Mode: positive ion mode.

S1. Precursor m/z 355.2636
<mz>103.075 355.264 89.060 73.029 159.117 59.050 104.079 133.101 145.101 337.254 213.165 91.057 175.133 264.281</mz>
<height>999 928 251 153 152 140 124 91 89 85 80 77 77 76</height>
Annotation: Best ion formula, uncertain: C24H35O2+. May be an in-source fragment. (p = 0.79). Observed at 10.2 min.
Assigned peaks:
  m/z 59.050 C3H7O+
  m/z 73.029 C3H5O2+
  m/z 103.075 C5H11O2+
  m/z 133.101 C10H13+
  m/z 145.101 C11H13+
  m/z 159.117 C12H15+ loss of C12H20O2
  m/z 213.165 C16H21+ loss of C8H14O2
  m/z 337.254 C24H33O+ loss of H2O
  m/z 355.264 C24H35O2+ (precursor)

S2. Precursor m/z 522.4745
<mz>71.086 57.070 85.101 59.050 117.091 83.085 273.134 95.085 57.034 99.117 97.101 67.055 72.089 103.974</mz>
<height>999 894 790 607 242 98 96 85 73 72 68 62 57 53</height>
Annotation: C29H64NO6+; most likely C29H60O6 as [M+NH4]+. No structure assigned. Likely class: Organooxygen compounds. (p = 0.93). Observed at 9.5 min.
Candidates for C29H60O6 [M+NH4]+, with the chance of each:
  0.15 CCCCCCCCCCCCCCOCC(C)OCC(C)OCC(C)OCC(C)OCC(C)O (in silico)
  0.85 other
Assigned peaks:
  m/z 57.034 C3H5O+
  m/z 57.070 C4H9+
  m/z 59.050 C3H7O+
  m/z 67.055 C5H7+
  m/z 71.086 C5H11+
  m/z 83.085 C6H11+
  m/z 85.101 C6H13+
  m/z 95.085 C7H11+
  m/z 97.101 C7H13+
  m/z 99.117 C7H15+
  m/z 117.091 C6H13O2+

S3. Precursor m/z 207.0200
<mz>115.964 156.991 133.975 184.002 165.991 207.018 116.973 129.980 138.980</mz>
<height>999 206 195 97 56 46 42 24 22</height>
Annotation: Unknown. Observed at 10.2 min.

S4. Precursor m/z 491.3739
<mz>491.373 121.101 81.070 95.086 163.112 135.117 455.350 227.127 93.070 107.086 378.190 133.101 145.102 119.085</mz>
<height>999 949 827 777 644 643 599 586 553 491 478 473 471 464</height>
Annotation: The ion is C30H51O5+. (p = 0.98). Observed at 9.2 min.
Assigned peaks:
  m/z 81.070 C6H9+
  m/z 93.070 C7H9+
  m/z 95.086 C7H11+
  m/z 107.086 C8H11+
  m/z 119.085 C9H11+
  m/z 121.101 C9H13+
  m/z 133.101 C10H13+
  m/z 135.117 C10H15+
  m/z 145.102 C11H13+
  m/z 163.112 C11H15O+
  m/z 227.127 C12H19O4+
  m/z 491.373 C30H51O5+ (precursor)

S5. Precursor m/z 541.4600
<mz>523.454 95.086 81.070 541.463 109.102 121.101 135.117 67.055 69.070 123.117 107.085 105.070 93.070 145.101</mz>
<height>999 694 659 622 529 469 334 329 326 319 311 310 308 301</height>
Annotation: The ion is C36H61O3+. (p = 0.99). Observed at 8.9 min.
Assigned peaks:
  m/z 67.055 C5H7+
  m/z 69.070 C5H9+
  m/z 81.070 C6H9+
  m/z 93.070 C7H9+
  m/z 95.086 C7H11+
  m/z 105.070 C8H9+
  m/z 107.085 C8H11+
  m/z 109.102 C8H13+
  m/z 121.101 C9H13+
  m/z 123.117 C9H15+
  m/z 135.117 C10H15+
  m/z 145.101 C11H13+
  m/z 523.454 C36H59O2+ loss of H2O
  m/z 541.463 C36H61O3+ (precursor)

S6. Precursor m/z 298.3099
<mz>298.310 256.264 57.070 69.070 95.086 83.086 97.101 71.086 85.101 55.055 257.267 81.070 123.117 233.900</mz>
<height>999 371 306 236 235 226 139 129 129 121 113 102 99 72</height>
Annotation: C19H40NO+; most likely C19H39NO as [M+H]+. No structure assigned. (p = 0.83). Observed at 9.1 min.
Assigned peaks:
  m/z 55.055 C4H7+
  m/z 57.070 C4H9+
  m/z 69.070 C5H9+
  m/z 71.086 C5H11+
  m/z 81.070 C6H9+
  m/z 83.086 C6H11+
  m/z 85.101 C6H13+
  m/z 95.086 C7H11+
  m/z 97.101 C7H13+
  m/z 123.117 C9H15+ loss of C10H25NO
  m/z 256.264 C16H34NO+ loss of C3H6
  m/z 298.310 C19H40NO+ (precursor)

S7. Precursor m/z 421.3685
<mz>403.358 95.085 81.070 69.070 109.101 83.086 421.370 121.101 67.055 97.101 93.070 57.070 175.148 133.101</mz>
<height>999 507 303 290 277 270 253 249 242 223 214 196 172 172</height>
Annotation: The ion is C27H49O3+. (p = 0.99). Observed at 8.8 min.
Assigned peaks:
  m/z 57.070 C4H9+
  m/z 67.055 C5H7+
  m/z 69.070 C5H9+
  m/z 81.070 C6H9+
  m/z 83.086 C6H11+
  m/z 93.070 C7H9+
  m/z 95.085 C7H11+
  m/z 97.101 C7H13+
  m/z 109.101 C8H13+
  m/z 121.101 C9H13+
  m/z 133.101 C10H13+
  m/z 175.148 C13H19+
  m/z 403.358 C27H47O2+ loss of H2O
  m/z 421.370 C27H49O3+ (precursor)

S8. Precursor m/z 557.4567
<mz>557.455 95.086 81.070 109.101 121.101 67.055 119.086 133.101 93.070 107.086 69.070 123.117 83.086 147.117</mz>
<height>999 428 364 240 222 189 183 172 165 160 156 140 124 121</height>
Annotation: The ion is C36H61O4+. Likely class: Fatty Acyls. (p = 1.00). Observed at 9.2 min.
Assigned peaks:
  m/z 67.055 C5H7+
  m/z 69.070 C5H9+
  m/z 81.070 C6H9+
  m/z 83.086 C6H11+
  m/z 93.070 C7H9+
  m/z 95.086 C7H11+
  m/z 107.086 C8H11+
  m/z 109.101 C8H13+
  m/z 119.086 C9H11+
  m/z 121.101 C9H13+
  m/z 123.117 C9H15+
  m/z 133.101 C10H13+
  m/z 147.117 C11H15+
  m/z 557.455 C36H61O4+ (precursor)

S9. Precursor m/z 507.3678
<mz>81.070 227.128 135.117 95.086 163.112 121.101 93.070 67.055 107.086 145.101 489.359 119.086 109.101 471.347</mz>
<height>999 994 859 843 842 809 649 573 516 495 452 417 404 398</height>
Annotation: The ion is C30H51O6+. (p = 0.99). Observed at 8.9 min.
Assigned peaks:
  m/z 67.055 C5H7+
  m/z 81.070 C6H9+
  m/z 93.070 C7H9+
  m/z 95.086 C7H11+
  m/z 107.086 C8H11+
  m/z 109.101 C8H13+
  m/z 119.086 C9H11+
  m/z 121.101 C9H13+
  m/z 135.117 C10H15+
  m/z 145.101 C11H13+
  m/z 163.112 C11H15O+
  m/z 227.128 C12H19O4+
  m/z 471.347 C30H47O4+ loss of 2 H2O
  m/z 489.359 C30H49O5+ loss of H2O

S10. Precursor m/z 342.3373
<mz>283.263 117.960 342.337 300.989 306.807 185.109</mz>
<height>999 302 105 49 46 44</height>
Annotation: The ion is C21H44NO2+. Likely class: Organonitrogen compounds. (p = 0.90). Observed at 10.4 min.
Assigned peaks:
  m/z 283.263 C18H35O2+ loss of C3H9N
  m/z 342.337 C21H44NO2+ (precursor)

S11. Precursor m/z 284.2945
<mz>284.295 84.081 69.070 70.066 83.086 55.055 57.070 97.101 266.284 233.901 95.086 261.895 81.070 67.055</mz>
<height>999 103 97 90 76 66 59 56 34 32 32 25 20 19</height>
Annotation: C18H38NO+; most likely C18H37NO as [M+H]+. No structure assigned. (p = 0.89). Observed at 9.1 min.
Candidates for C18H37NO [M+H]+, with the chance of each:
  0.18 N-octadecylidenehydroxylamine, CCCCCCCCCCCCCCCCCC=NO
  0.82 other
Assigned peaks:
  m/z 55.055 C4H7+
  m/z 57.070 C4H9+
  m/z 67.055 C5H7+
  m/z 69.070 C5H9+
  m/z 70.066 C4H8N+
  m/z 81.070 C6H9+
  m/z 83.086 C6H11+
  m/z 84.081 C5H10N+
  m/z 95.086 C7H11+ loss of C11H27NO
  m/z 97.101 C7H13+ loss of C11H25NO
  m/z 266.284 C18H36N+ loss of H2O
  m/z 284.295 C18H38NO+ (precursor)

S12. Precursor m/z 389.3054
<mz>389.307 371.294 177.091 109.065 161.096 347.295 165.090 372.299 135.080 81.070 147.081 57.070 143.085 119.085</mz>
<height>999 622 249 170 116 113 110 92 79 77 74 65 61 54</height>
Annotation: The ion is C25H41O3+. (p = 0.98). Observed at 9.1 min.
Assigned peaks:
  m/z 57.070 C4H9+
  m/z 81.070 C6H9+
  m/z 109.065 C7H9O+
  m/z 119.085 C9H11+
  m/z 135.080 C9H11O+
  m/z 143.085 C11H11+
  m/z 147.081 C10H11O+
  m/z 161.096 C11H13O+
  m/z 165.090 C10H13O2+
  m/z 177.091 C11H13O2+
  m/z 347.295 C23H39O2+ loss of C2H2O
  m/z 371.294 C25H39O2+ loss of H2O
  m/z 389.307 C25H41O3+ (precursor)

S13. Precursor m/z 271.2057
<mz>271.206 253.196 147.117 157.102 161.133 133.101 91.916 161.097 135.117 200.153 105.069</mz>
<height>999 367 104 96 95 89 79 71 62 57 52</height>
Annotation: The ion is C19H27O+. Likely class: Steroids and steroid derivatives. (p = 0.99). Observed at 10.2 min.
Assigned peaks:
  m/z 105.069 C8H9+ loss of C11H18O
  m/z 133.101 C10H13+ loss of C9H14O
  m/z 135.117 C10H15+ loss of C9H12O
  m/z 147.117 C11H15+ loss of C8H12O
  m/z 157.102 C12H13+ loss of C7H14O
  m/z 161.097 C11H13O+ loss of C8H14
  m/z 161.133 C12H17+ loss of C7H10O
  m/z 253.196 C19H25+ loss of H2O
  m/z 271.206 C19H27O+ (precursor)

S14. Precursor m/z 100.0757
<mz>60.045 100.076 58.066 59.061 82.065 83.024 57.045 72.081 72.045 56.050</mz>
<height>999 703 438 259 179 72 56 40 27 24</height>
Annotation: The ion is C5H10NO+. (p = 1.00). Observed at 11.7 min.
Assigned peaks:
  m/z 58.066 C3H8N+ loss of C2H2O
  m/z 60.045 C2H6NO+ loss of C3H4
  m/z 72.081 C4H10N+ loss of CO
  m/z 82.065 C5H8N+ loss of H2O
  m/z 100.076 C5H10NO+ (precursor)

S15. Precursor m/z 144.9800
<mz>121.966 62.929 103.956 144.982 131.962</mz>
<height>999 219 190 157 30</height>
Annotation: No confident match or formula. Observed at 10.4 min.

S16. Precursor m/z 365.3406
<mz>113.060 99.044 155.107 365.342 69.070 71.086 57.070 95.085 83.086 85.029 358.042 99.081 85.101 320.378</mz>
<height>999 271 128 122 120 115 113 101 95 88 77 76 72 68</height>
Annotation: The ion is C24H45O2+. (p = 0.98). Observed at 9.6 min.
Assigned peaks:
  m/z 57.070 C4H9+
  m/z 69.070 C5H9+
  m/z 71.086 C5H11+
  m/z 83.086 C6H11+
  m/z 85.029 C4H5O2+
  m/z 85.101 C6H13+
  m/z 95.085 C7H11+
  m/z 99.044 C5H7O2+
  m/z 99.081 C6H11O+
  m/z 113.060 C6H9O2+
  m/z 155.107 C9H15O2+
  m/z 365.342 C24H45O2+ (precursor)

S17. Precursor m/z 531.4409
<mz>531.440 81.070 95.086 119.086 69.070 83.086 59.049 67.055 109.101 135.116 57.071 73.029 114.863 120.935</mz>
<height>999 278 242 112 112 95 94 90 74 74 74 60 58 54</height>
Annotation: Best ion formula, uncertain: C34H59O4+. (p = 0.82). Observed at 9.3 min.
Assigned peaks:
  m/z 57.071 C4H9+
  m/z 59.049 C3H7O+
  m/z 67.055 C5H7+
  m/z 69.070 C5H9+
  m/z 73.029 C3H5O2+
  m/z 81.070 C6H9+
  m/z 83.086 C6H11+
  m/z 95.086 C7H11+
  m/z 109.101 C8H13+
  m/z 119.086 C9H11+
  m/z 135.116 C10H15+
  m/z 531.440 C34H59O4+ (precursor)

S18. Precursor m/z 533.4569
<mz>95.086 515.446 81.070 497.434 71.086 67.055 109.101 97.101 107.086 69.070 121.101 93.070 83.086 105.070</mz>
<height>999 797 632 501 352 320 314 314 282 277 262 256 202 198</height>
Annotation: The ion is C34H61O4+. (p = 0.99). Observed at 9.2 min.
Assigned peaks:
  m/z 67.055 C5H7+
  m/z 69.070 C5H9+
  m/z 71.086 C5H11+
  m/z 81.070 C6H9+
  m/z 83.086 C6H11+
  m/z 93.070 C7H9+
  m/z 95.086 C7H11+
  m/z 97.101 C7H13+
  m/z 105.070 C8H9+
  m/z 107.086 C8H11+
  m/z 109.101 C8H13+
  m/z 121.101 C9H13+
  m/z 497.434 C34H57O2+ loss of 2 H2O
  m/z 515.446 C34H59O3+ loss of H2O

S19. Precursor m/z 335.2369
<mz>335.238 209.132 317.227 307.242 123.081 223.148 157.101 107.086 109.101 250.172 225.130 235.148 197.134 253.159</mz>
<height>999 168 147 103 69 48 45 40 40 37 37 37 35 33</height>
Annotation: The ion is C24H31O+. (p = 0.96). Observed at 10.2 min.
Assigned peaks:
  m/z 107.086 C8H11+
  m/z 109.101 C8H13+
  m/z 123.081 C8H11O+
  m/z 157.101 C12H13+ loss of C12H18O
  m/z 209.132 C16H17+ loss of C8H14O
  m/z 223.148 C17H19+ loss of C7H12O
  m/z 235.148 C18H19+ loss of C6H12O
  m/z 250.172 C19H22+•
  m/z 253.159 C18H21O+ loss of C6H10
  m/z 307.242 C23H31+ loss of CO
  m/z 317.227 C24H29+ loss of H2O
  m/z 335.238 C24H31O+ (precursor)

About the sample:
Sample origin: Mus musculus
MS platform: Q Exactive
Study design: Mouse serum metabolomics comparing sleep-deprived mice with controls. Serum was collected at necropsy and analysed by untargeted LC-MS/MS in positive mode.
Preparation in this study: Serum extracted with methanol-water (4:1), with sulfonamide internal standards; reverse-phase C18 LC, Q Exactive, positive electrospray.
Strain: C57BL/6N
Material: serum
Extract: methanol-water (4:1)
Method: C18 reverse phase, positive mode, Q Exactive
Health: healthy
Treatment: control (no sleep deprivation)
Study: ONR Primary - plasma
Tags: sleep, GNPS, plasma, metabolomics
